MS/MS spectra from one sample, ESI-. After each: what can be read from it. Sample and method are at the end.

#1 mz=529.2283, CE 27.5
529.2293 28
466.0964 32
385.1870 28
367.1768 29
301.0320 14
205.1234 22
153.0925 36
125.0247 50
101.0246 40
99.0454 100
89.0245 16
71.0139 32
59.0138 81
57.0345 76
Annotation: The ion is C25H37O12-. Estimated probability 1.00.

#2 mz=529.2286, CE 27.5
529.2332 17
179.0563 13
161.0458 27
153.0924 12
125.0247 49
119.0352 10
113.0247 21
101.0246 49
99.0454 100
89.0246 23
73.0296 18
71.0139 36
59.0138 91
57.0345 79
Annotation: The ion is C25H37O12-. Estimated probability 1.00.

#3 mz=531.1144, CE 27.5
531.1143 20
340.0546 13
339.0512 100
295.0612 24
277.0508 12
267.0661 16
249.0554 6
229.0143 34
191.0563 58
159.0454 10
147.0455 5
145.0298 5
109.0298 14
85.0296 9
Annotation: The ion is C25H23O13-. Estimated probability 0.99.

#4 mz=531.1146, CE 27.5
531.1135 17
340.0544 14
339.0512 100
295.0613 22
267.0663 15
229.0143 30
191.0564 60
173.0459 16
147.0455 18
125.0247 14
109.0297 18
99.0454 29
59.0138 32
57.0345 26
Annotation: The ion is C25H23O13-. Estimated probability 0.99.

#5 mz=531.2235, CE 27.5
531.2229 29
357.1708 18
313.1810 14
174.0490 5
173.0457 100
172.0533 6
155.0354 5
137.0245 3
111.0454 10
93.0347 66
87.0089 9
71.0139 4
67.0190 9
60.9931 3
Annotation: The ion is C28H35O10-. Estimated probability 0.97.

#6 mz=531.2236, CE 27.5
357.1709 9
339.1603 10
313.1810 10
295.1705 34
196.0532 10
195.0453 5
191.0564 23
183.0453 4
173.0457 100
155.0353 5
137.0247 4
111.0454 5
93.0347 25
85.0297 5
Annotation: The ion is C28H35O10-. Estimated probability 0.97.

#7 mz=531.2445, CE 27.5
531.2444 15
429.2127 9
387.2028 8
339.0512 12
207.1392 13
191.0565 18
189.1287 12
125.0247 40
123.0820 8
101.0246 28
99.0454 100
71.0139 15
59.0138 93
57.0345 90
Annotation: The ion is C25H39O12-. Estimated probability 1.00.

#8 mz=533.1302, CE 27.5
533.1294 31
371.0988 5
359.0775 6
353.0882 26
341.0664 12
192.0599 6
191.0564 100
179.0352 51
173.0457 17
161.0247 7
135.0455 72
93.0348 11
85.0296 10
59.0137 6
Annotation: The ion is C25H25O13-. Estimated probability 0.97.

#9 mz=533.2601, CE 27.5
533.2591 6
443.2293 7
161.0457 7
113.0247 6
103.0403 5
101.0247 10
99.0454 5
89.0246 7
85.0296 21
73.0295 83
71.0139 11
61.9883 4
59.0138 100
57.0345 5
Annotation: The ion is C25H41O12-. Estimated probability 0.97.

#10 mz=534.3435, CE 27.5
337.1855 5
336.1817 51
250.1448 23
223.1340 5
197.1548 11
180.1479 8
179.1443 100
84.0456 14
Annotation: Best formula C30H49NO7 as [M-H]-; not identified further.

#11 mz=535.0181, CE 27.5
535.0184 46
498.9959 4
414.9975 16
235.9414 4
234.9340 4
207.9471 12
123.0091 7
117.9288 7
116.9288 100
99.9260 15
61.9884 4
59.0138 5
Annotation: No annotation.

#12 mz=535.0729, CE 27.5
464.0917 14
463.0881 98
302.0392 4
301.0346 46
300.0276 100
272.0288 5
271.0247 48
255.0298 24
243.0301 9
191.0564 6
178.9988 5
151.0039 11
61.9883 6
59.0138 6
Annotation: Likely formula C23H20O15 ([M-H]-, ion C23H19O15-). Estimated probability 0.97.
Candidates for C23H20O15 [M-H]-, with the chance of each: O=C(O)C(=O)OCC1OC(Oc2c(-c3ccc(O)c(O)c3)oc3cc(O)cc(O)c3c2=O)C(O)C(O)C1O (in silico), p=19%; none of these, p=81%

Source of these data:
Species named by the depositors: Houttuynia cordata
Instrument: Q Exactive
Project: Reference metabolome of Houttuynia cordata, several tissues, redundant spectra removed
